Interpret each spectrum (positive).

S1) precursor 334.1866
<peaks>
  <ion mass="99.0807" height="100" ann="C6H11O+"/>
  <ion mass="97.0651" height="74" ann="C6H9O+"/>
  <ion mass="125.0598" height="39" ann="C7H9O2+"/>
  <ion mass="74.0965" height="31"/>
  <ion mass="101.0601" height="29" ann="C5H9O2+"/>
  <ion mass="115.0755" height="26" ann="C6H11O2+"/>
  <ion mass="99.0444" height="23" ann="C5H7O2+"/>
  <ion mass="111.0444" height="20" ann="C6H7O2+"/>
  <ion mass="113.0599" height="17" ann="C6H9O2+"/>
  <ion mass="123.0806" height="13" ann="C8H11O+"/>
  <ion mass="143.0703" height="13" ann="C7H11O3+ (C8H17NO4 lost)"/>
  <ion mass="127.0754" height="12" ann="C7H11O2+"/>
  <ion mass="109.0649" height="11" ann="C7H9O+"/>
  <ion mass="139.1117" height="10" ann="C9H15O+ (C6H13NO6 lost)"/>
  <ion mass="121.1012" height="10" ann="C9H13+"/>
  <ion mass="95.0858" height="9" ann="C7H11+"/>
  <ion mass="183.1017" height="9" ann="C10H15O3+ (C5H13NO4 lost)"/>
  <ion mass="111.0809" height="8" ann="C7H11O+"/>
  <ion mass="185.0811" height="7" ann="C9H13O4+ (C6H15NO3 lost)"/>
  <ion mass="69.0699" height="5" ann="C5H9+"/>
  <ion mass="59.0493" height="5" ann="C3H7O+"/>
  <ion mass="81.0699" height="5" ann="C6H9+"/>
</peaks>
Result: The ion is C15H28NO7+. Estimated probability 0.91. Observed at 349 s.

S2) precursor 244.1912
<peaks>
  <ion mass="212.1645" height="100" ann="C12H22NO2+ (CH4O lost)"/>
  <ion mass="209.1537" height="26" ann="C13H21O2+ (H2O + NH3 lost)"/>
  <ion mass="149.1324" height="25" ann="C11H17+ (C2H9NO3 lost)"/>
  <ion mass="227.1644" height="16" ann="C13H23O3+ (NH3 lost)"/>
  <ion mass="166.1590" height="13" ann="C11H20N+ (C2H6O3 lost)"/>
  <ion mass="167.1431" height="13" ann="C11H19O+ (C2H7NO2 lost)"/>
  <ion mass="83.0858" height="9" ann="C6H11+ (C7H15NO3 lost)"/>
  <ion mass="191.1429" height="8" ann="C13H19O+ (2 H2O + NH3 lost)"/>
  <ion mass="81.0700" height="7" ann="C6H9+ (C7H17NO3 lost)"/>
  <ion mass="173.1324" height="7" ann="C13H17+ (H9NO3 lost)"/>
  <ion mass="226.1804" height="7" ann="C13H24NO2+ (H2O lost)"/>
  <ion mass="133.1007" height="7" ann="C10H13+ (C3H13NO3 lost)"/>
  <ion mass="184.1697" height="6" ann="C11H22NO+ (C2H4O2 lost)"/>
  <ion mass="93.0702" height="6" ann="C7H9+ (C6H17NO3 lost)"/>
  <ion mass="121.1014" height="6" ann="C9H13+ (C4H13NO3 lost)"/>
  <ion mass="107.0861" height="6" ann="C8H11+ (C5H15NO3 lost)"/>
  <ion mass="203.1454" height="6"/>
  <ion mass="244.1911" height="5" ann="C13H26NO3+ (precursor)"/>
  <ion mass="95.0860" height="5" ann="C7H11+ (C6H15NO3 lost)"/>
  <ion mass="111.0808" height="5" ann="C7H11O+ (C6H15NO2 lost)"/>
  <ion mass="97.0650" height="5" ann="C6H9O+ (C7H17NO2 lost)"/>
  <ion mass="69.0699" height="5" ann="C5H9+ (C8H17NO3 lost)"/>
</peaks>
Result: Likely formula C13H25NO3 ([M+H]+, ion C13H26NO3+). Likely class: Fatty Acyls. Estimated probability 0.95. Observed at 352 s.

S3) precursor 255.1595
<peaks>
  <ion mass="97.0651" height="100" ann="C6H9O+ (C8H14O3 lost)"/>
  <ion mass="99.0443" height="47" ann="C5H7O2+ (C9H16O2 lost)"/>
  <ion mass="123.0805" height="46" ann="C8H11O+ (C6H12O3 lost)"/>
  <ion mass="95.0858" height="44" ann="C7H11+ (C7H12O4 lost)"/>
  <ion mass="137.0960" height="32" ann="C9H13O+ (C5H10O3 lost)"/>
  <ion mass="99.0807" height="21" ann="C6H11O+ (C8H12O3 lost)"/>
  <ion mass="109.1015" height="19" ann="C8H13+ (C6H10O4 lost)"/>
  <ion mass="141.0908" height="17" ann="C8H13O2+ (C6H10O2 lost)"/>
  <ion mass="101.0601" height="10" ann="C5H9O2+ (C9H14O2 lost)"/>
  <ion mass="79.0543" height="10" ann="C6H7+ (C8H16O4 lost)"/>
  <ion mass="69.0698" height="9" ann="C5H9+ (C9H14O4 lost)"/>
  <ion mass="121.1013" height="9" ann="C9H13+ (C5H10O4 lost)"/>
  <ion mass="67.0543" height="8" ann="C5H7+ (C9H16O4 lost)"/>
  <ion mass="119.0859" height="7" ann="C9H11+ (C5H12O4 lost)"/>
  <ion mass="159.1169" height="6" ann="C12H15+ (C2H8O4 lost)"/>
  <ion mass="107.0860" height="6" ann="C8H11+ (C6H12O4 lost)"/>
  <ion mass="135.1170" height="6" ann="C10H15+ (C4H8O4 lost)"/>
  <ion mass="57.0337" height="5" ann="C3H5O+ (C11H18O3 lost)"/>
  <ion mass="93.0701" height="5" ann="C7H9+ (C7H14O4 lost)"/>
  <ion mass="195.1379" height="5" ann="C12H19O2+ (C2H4O2 lost)"/>
  <ion mass="139.0753" height="5" ann="C8H11O2+ (C6H12O2 lost)"/>
  <ion mass="115.0754" height="5" ann="C6H11O2+ (C8H12O2 lost)"/>
</peaks>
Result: The ion is C14H23O4+. Estimated probability 0.99. Observed at 359 s.

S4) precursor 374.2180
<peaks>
  <ion mass="74.0965" height="100"/>
  <ion mass="97.0651" height="27" ann="C6H9O+"/>
  <ion mass="99.0444" height="12" ann="C5H7O2+"/>
  <ion mass="101.0601" height="8" ann="C5H9O2+"/>
  <ion mass="123.0805" height="8" ann="C8H11O+"/>
  <ion mass="85.0649" height="8" ann="C5H9O+"/>
  <ion mass="95.0859" height="8" ann="C7H11+"/>
  <ion mass="109.0651" height="7" ann="C7H9O+"/>
  <ion mass="113.0599" height="7" ann="C6H9O2+"/>
  <ion mass="141.0908" height="5" ann="C8H13O2+"/>
  <ion mass="121.1014" height="5" ann="C9H13+"/>
  <ion mass="111.0807" height="4" ann="C7H11O+"/>
  <ion mass="137.0961" height="4" ann="C9H13O+"/>
  <ion mass="107.0860" height="4" ann="C8H11+"/>
  <ion mass="109.1015" height="4"/>
  <ion mass="111.0444" height="4"/>
  <ion mass="169.0860" height="4"/>
  <ion mass="374.2176" height="4" ann="C18H32NO7+ (precursor)"/>
  <ion mass="99.0807" height="4"/>
  <ion mass="115.0754" height="3"/>
  <ion mass="81.0701" height="3"/>
  <ion mass="93.0701" height="3"/>
</peaks>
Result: The ion is C18H32NO7+. Estimated probability 0.93. Observed at 367 s.

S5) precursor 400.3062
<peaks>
  <ion mass="271.1542" height="100" ann="C14H23O5+ (C8H19N lost)"/>
  <ion mass="121.0650" height="45" ann="C8H9O+"/>
  <ion mass="89.0599" height="43"/>
  <ion mass="74.0965" height="41"/>
  <ion mass="57.0702" height="38" ann="C4H9+"/>
  <ion mass="165.0912" height="33" ann="C10H13O2+"/>
  <ion mass="130.1591" height="21"/>
  <ion mass="133.0860" height="19"/>
  <ion mass="383.2798" height="15" ann="C22H39O5+ (NH3 lost)"/>
  <ion mass="123.0805" height="9" ann="C8H11O+"/>
  <ion mass="209.1173" height="9" ann="C12H17O3+ (C10H25NO2 lost)"/>
  <ion mass="97.0651" height="9" ann="C6H9O+"/>
  <ion mass="113.0599" height="7" ann="C6H9O2+"/>
  <ion mass="137.0961" height="6" ann="C9H13O+"/>
  <ion mass="99.0443" height="6" ann="C5H7O2+"/>
  <ion mass="95.0857" height="5" ann="C7H11+"/>
  <ion mass="109.0651" height="5" ann="C7H9O+"/>
  <ion mass="93.0703" height="5" ann="C7H9+"/>
  <ion mass="233.1901" height="5"/>
  <ion mass="183.1017" height="5" ann="C10H15O3+"/>
  <ion mass="147.0806" height="4" ann="C10H11O+"/>
  <ion mass="177.1120" height="4"/>
</peaks>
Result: The ion is C22H42NO5+. Likely class: Benzene and substituted derivatives. Estimated probability 1.00. Observed at 374 s.

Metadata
Source given for the study: Cyanobacteria
Acquired on: Q Exactive
Preparation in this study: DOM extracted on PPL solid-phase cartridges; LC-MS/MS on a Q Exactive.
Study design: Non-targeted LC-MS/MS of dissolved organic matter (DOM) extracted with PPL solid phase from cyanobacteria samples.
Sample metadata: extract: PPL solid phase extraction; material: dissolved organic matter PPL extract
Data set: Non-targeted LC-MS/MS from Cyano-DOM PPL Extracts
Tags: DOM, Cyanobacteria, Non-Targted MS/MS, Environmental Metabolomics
